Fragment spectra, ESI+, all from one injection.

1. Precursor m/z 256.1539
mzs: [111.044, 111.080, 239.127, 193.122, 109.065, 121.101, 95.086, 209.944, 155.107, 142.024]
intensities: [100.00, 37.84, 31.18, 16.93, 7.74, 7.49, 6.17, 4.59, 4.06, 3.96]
annotation: ["C6H7O2+ (loss of C7H15NO2)", "C7H11O+ (loss of C6H11NO3)", "C13H19O4+ (loss of NH3)", "C12H17O2+ (loss of CH5NO2)", "C7H9O+ (loss of C6H13NO3)", "C9H13+ (loss of C4H9NO4)", "C7H11+ (loss of C6H11NO4)", null, "C9H15O2+ (loss of C4H7NO2)", null]
Call: Ion formula C13H22NO4+; adduct and structure open. RT 5.1 min.

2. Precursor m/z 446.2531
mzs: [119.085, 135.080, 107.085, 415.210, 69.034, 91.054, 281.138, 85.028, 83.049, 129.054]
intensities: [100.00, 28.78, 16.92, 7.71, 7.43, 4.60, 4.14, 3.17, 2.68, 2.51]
annotation: ["C9H11+", "C9H11O+", "C8H11+", "C24H31O6+ (loss of CH5N)", "C4H5O+", "C7H7+", "C15H21O5+ (loss of C10H15NO)", null, null, null]
Call: C25H36NO6+; most likely C25H32O6 as [M+NH4]+. No structure assigned. RT 6.8 min.
Possible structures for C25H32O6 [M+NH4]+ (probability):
  Cc1ccc(C2OC(C(O)CO)C3OC(c4ccc(C)c(C)c4)OC(C)C3O2)cc1C (13%)
  Cc1ccc(C2OC3COC(c4ccc(C(C)C)cc4)OC3C(C(O)CO)O2)cc1C (9%)
  Cc1ccc(C2OCC3OC(c4ccc(C(C)C)cc4)OC(C(O)CO)C3O2)cc1C (5%)
  none of these (73%)

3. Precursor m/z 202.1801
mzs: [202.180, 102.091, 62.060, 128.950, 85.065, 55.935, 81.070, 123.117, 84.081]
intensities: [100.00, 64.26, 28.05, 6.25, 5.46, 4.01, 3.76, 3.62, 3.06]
annotation: ["C11H24NO2+ (precursor)", "C5H12NO+ (loss of C6H12O)", "C2H8NO+ (loss of C9H16O)", null, "C5H9O+ (loss of C6H15NO)", null, "C6H9+ (loss of C5H15NO2)", "C9H15+ (loss of C2H9NO2)", "C5H10N+ tetrahydropyridinium (piperidine type)"]
Call: 4-Hydroxy-1-(2-hydroxyethyl)-2,2,6,6-tetramethylpiperidine, C11H23NO2, [M+H]+, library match (level 2). SMILES N1(CCO)C(C)(C)CC(O)CC1(C)C. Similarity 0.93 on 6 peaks. RT 1.1 min.

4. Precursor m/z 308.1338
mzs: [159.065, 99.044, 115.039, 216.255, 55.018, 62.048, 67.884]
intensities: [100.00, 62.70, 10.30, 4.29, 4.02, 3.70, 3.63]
annotation: ["C7H11O4+ (loss of C5H11NO4)", "C5H7O2+", "C5H7O3+ (loss of C7H15NO5)", null, "C3H3O+", null, null]
Call: C12H22NO8+; most likely C12H18O8 as [M+NH4]+. No structure assigned. RT 5.1 min.
Possible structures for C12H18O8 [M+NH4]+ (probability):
  2,3-diacetyloxypropyl 2-acetyloxypropanoate, CC(=O)OCC(COC(=O)C(C)OC(C)=O)OC(C)=O (11%)
  2-(3-acetyloxypropanoyloxy)ethyl 3-acetyloxypropanoate, CC(=O)OCCC(=O)OCCOC(=O)CCOC(C)=O (8%)
  CC(=O)OCC(COC(C)=O)OC(=O)C(C)OC(C)=O (in silico) (3%)
  5-(1,3-diacetyloxypropan-2-yloxy)-5-oxopentanoic acid, CC(=O)OCC(COC(C)=O)OC(=O)CCCC(=O)O (3%)
  none of these (75%)

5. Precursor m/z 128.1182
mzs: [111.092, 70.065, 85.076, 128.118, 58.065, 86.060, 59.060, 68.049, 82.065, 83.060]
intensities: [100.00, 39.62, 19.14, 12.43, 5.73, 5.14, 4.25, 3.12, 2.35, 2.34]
annotation: ["C6H11N2+ (loss of NH3)", "C4H8N+ (loss of C2H6N2)", null, "C6H14N3+ (precursor)", "C3H8N+ (loss of C3H6N2)", null, null, "C4H6N+ (loss of C2H8N2)", "C5H8N+ (loss of CH6N2)", "C4H7N2+ (loss of C2H7N)"]
Call: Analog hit: 1-Methylhistamine | Cn1cnc(CCN)c1 | [M+H]+ | delta +2.0157 | +H2. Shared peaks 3, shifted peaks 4. Formula C6H13N3, [M+H]+. Treat the relationship as a lead only. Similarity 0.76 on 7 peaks. RT 7.8 min.

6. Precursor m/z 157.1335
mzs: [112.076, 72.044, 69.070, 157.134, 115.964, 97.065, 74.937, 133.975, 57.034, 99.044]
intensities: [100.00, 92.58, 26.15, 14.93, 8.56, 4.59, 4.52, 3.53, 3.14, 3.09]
annotation: ["C6H10NO+ (loss of C2H7N)", "C3H6NO+ (loss of C5H11N)", "C5H9+ (loss of C3H8N2O)", "C8H17N2O+ (precursor)", null, "C6H9O+ (loss of C2H8N2)", null, null, null, null]
Call: C8H17N2O+; most likely C8H16N2O as [M+H]+. No structure assigned. RT 5.0 min.
Possible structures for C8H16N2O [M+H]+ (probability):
  N,N-dimethylpiperidine-1-carboxamide, CN(C)C(=O)N1CCCCC1 (43%)
  none of these (57%)

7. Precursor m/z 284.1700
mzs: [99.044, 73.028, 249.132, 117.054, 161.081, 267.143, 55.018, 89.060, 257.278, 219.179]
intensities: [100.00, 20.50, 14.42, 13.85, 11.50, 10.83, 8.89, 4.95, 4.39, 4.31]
annotation: ["C5H7O2+ (loss of C6H19NO5)", "C3H5O2+", "C11H21O6+ (loss of H2O + NH3)", "C5H9O3+ (loss of C6H17NO4)", null, "C11H23O7+ (loss of NH3)", "C3H3O+", "C4H9O2+ (loss of C7H17NO5)", null, null]
Call: Ion formula C11H26NO7+; adduct and structure open. RT 3.6 min.

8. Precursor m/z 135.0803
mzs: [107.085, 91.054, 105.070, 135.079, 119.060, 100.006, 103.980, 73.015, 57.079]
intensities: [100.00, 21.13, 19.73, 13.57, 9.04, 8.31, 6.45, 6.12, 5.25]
annotation: ["C8H11+ (loss of CO)", "C7H7+ (loss of C2H4O)", "C8H9+ (loss of CH2O)", "C9H11O+ (precursor)", null, null, null, null, null]
Call: Ion formula C9H11O+; adduct and structure open. Possibly formed in the source. RT 6.8 min.

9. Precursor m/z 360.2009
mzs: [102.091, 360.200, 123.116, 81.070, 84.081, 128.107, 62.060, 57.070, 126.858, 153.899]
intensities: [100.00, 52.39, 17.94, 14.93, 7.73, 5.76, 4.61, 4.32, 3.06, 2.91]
annotation: ["C5H12NO+", "C17H30NO7+ (precursor)", "C9H15+", "C6H9+", "C5H10N+", "C7H14NO+", "C2H8NO+", "C4H9+", null, null]
Call: C17H30NO7+; most likely C17H29NO7 as [M+H]+. No structure assigned. RT 3.4 min.
Possible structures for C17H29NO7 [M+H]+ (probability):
  CC1(C)CC(OC(=O)CC(CC(=O)O)C(=O)O)CC(C)(C)N1CCO (in silico) (13%)
  none of these (87%)

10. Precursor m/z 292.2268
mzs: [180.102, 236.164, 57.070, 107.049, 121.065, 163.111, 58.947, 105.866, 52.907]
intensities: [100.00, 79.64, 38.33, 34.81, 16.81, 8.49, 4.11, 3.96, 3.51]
annotation: ["C10H14NO2+ (loss of C8H16)", "C14H22NO2+ (loss of C4H8)", "C4H9+", "C7H7O+ (loss of C11H23NO)", "C8H9O+ (loss of C10H21NO)", "C11H15O+ (loss of C7H15NO)", null, null, null]
Call: C18H30NO2+; most likely C18H29NO2 as [M+H]+. No structure assigned. Likely class: Benzene and substituted derivatives. RT 6.8 min.
Possible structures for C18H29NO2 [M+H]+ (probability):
  3-(3,5-ditert-butyl-4-hydroxyphenyl)-2-methylpropanamide, CC(Cc1cc(C(C)(C)C)c(O)c(C(C)(C)C)c1)C(N)=O (13%)
  none of these (87%)

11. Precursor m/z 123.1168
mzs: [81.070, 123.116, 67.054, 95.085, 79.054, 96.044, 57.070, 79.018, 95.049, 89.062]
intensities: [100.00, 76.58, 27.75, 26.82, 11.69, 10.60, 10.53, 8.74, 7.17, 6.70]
annotation: ["C6H9+ (loss of C3H6)", "C9H15+ (precursor)", "C5H7+ (loss of C4H8)", "C7H11+ (loss of C2H4)", "C6H7+ (loss of C3H8)", null, "C4H9+ (loss of C5H6)", null, null, null]
Call: Ion formula C9H15+; adduct and structure open. RT 5.8 min.

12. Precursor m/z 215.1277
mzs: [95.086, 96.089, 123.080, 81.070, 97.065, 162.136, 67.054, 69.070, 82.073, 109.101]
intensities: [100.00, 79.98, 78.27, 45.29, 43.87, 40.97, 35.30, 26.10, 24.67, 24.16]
annotation: ["C7H11+ (loss of C4H8O4)", null, "C8H11O+ (loss of C3H8O3)", "C6H9+ (loss of C5H10O4)", "C6H9O+ (loss of C5H10O3)", null, "C5H7+ (loss of C6H12O4)", "C5H9+ (loss of C6H10O4)", null, "C8H13+ (loss of C3H6O4)"]
Call: Ion formula C11H19O4+; adduct and structure open. RT 5.7 min.

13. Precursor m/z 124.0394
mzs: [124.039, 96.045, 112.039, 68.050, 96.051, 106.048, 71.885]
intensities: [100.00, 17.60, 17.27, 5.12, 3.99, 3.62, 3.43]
annotation: ["C6H6NO2+ (precursor)", "C5H6NO+ (loss of CO)", null, "C4H6N+ (loss of C2O2)", null, null, null]
Call: Ion formula C6H6NO2+; adduct and structure open. RT 2.6 min.
Possible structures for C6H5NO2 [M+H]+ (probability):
  5-hydroxypyridine-2-carbaldehyde, O=Cc1ccc(O)cn1 (10%)
  3-hydroxypyridine-2-carbaldehyde, O=Cc1ncccc1O (4%)
  4-oxo-1H-pyridine-2-carbaldehyde, O=Cc1cc(=O)cc[nH]1 (4%)
  [1,3]dioxolo[4,5-b]pyridine, c1cnc2c(c1)OCO2 (4%)
  none of these (78%)

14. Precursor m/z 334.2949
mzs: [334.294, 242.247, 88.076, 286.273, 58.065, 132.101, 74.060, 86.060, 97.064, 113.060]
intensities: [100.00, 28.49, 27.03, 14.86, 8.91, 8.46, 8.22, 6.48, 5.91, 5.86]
annotation: ["C18H40NO4+ (precursor)", "C15H32NO+ (loss of C3H8O3)", "C4H10NO+", "C17H36NO2+ (loss of CH4O2)", "C3H8N+", "C6H14NO2+", "C3H8NO+", "C4H8NO+", "C6H9O+", "C6H9O2+"]
Call: Ion formula C18H40NO4+; adduct and structure open. RT 6.1 min.

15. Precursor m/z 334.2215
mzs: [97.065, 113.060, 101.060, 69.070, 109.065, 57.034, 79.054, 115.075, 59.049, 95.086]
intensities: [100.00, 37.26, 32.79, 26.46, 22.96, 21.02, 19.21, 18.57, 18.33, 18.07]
annotation: ["C6H9O+", "C6H9O2+", "C5H9O2+", "C5H9+", "C7H9O+", "C3H5O+", "C6H7+", "C6H11O2+", "C3H7O+", "C7H11+"]
Call: C16H32NO6+; most likely C16H28O6 as [M+NH4]+. No structure assigned. RT 5.5 min.

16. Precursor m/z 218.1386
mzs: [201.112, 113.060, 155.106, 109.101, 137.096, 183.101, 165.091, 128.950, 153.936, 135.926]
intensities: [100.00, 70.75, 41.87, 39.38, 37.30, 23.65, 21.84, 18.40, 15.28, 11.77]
annotation: ["C10H17O4+ (loss of NH3)", "C6H9O2+ (loss of C4H11NO2)", "C9H15O2+ (loss of CH5NO2)", "C8H13+ (loss of C2H7NO4)", "C9H13O+ (loss of CH7NO3)", "C10H15O3+ (loss of H2O + NH3)", "C10H13O2+ (loss of 2 H2O + NH3)", null, null, null]
Call: Ion formula C10H20NO4+; adduct and structure open. RT 4.6 min.

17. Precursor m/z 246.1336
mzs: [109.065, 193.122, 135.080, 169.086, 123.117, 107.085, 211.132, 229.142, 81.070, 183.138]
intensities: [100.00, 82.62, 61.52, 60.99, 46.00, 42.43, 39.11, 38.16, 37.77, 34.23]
annotation: ["C7H9O+ (loss of C4H11NO4)", null, "C9H11O+ (loss of C2H9NO4)", "C9H13O3+ (loss of C2H7NO2)", "C9H15+ (loss of C2H5NO5)", "C8H11+ (loss of C3H9NO5)", null, null, "C6H9+ (loss of C5H11NO5)", null]
Call: C11H20NO5+; most likely C11H16O5 as [M+NH4]+. No structure assigned. RT 4.8 min.

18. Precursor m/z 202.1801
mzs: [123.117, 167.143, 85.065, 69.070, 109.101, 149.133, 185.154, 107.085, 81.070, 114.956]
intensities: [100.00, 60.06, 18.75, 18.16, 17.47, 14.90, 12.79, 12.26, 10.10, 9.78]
annotation: ["C9H15+ (loss of C2H9NO2)", "C11H19O+ (loss of H2O + NH3)", "C5H9O+ (loss of C6H15NO)", "C5H9+ (loss of C6H15NO2)", "C8H13+ (loss of C3H11NO2)", "C11H17+ (loss of 2 H2O + NH3)", "C11H21O2+ (loss of NH3)", "C8H11+ (loss of C3H13NO2)", "C6H9+ (loss of C5H15NO2)", null]
Call: Ion formula C11H24NO2+; adduct and structure open. RT 5.8 min.

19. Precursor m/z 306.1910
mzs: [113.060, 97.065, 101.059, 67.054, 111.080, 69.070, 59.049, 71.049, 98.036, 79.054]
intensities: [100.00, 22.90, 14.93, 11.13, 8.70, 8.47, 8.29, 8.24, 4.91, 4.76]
annotation: ["C6H9O2+ (loss of C8H19NO4)", "C6H9O+", "C5H9O2+", "C5H7+", "C7H11O+ (loss of C7H17NO5)", "C5H9+", "C3H7O+", "C4H7O+", null, "C6H7+"]
Call: C14H28NO6+; most likely C14H24O6 as [M+NH4]+. No structure assigned. RT 5.4 min.

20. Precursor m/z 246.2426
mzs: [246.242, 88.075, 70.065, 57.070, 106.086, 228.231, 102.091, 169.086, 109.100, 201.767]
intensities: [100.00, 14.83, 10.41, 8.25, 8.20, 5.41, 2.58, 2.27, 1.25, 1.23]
annotation: ["C14H32NO2+ (precursor)", null, null, "C4H9+ (loss of C10H23NO2)", null, "C14H30NO+ (loss of H2O)", null, null, "C8H13+ (loss of C6H19NO2)", null]
Call: Ion formula C14H32NO2+; adduct and structure open. RT 5.5 min.

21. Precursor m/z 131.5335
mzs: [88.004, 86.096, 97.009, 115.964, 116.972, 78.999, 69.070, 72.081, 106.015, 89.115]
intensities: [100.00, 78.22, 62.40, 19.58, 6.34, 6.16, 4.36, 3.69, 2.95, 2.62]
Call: Unassigned. RT 7.2 min.

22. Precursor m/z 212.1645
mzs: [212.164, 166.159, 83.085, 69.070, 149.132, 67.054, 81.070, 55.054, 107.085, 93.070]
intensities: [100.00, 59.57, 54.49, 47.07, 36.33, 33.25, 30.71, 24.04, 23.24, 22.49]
annotation: ["C12H22NO2+ (precursor)", "C11H20N+ (loss of CH2O2)", "C6H11+ (loss of C6H11NO2)", "C5H9+ (loss of C7H13NO2)", "C11H17+ (loss of CH5NO2)", "C5H7+ (loss of C7H15NO2)", "C6H9+ (loss of C6H13NO2)", "C4H7+ (loss of C8H15NO2)", "C8H11+ (loss of C4H11NO2)", "C7H9+ (loss of C5H13NO2)"]
Call: Ion formula C12H22NO2+; adduct and structure open. RT 5.2 min.

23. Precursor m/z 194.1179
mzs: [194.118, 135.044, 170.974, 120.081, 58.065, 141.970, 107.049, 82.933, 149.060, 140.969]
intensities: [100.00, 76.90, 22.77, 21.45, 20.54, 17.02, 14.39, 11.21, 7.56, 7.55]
annotation: ["C11H16NO2+ (precursor)", "C8H7O2+ (loss of C3H9N)", null, "C8H10N+ (loss of C3H6O2)", "C3H8N+ (loss of C8H8O2)", null, "C7H7O+ (loss of C4H9NO)", null, "C9H9O2+ (loss of C2H7N)", null]
Call: C11H16NO2+; most likely C11H15NO2 as [M+H]+. No structure assigned. RT 2.1 min.

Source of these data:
Acquired on: Q Exactive
Run type: blank
Title: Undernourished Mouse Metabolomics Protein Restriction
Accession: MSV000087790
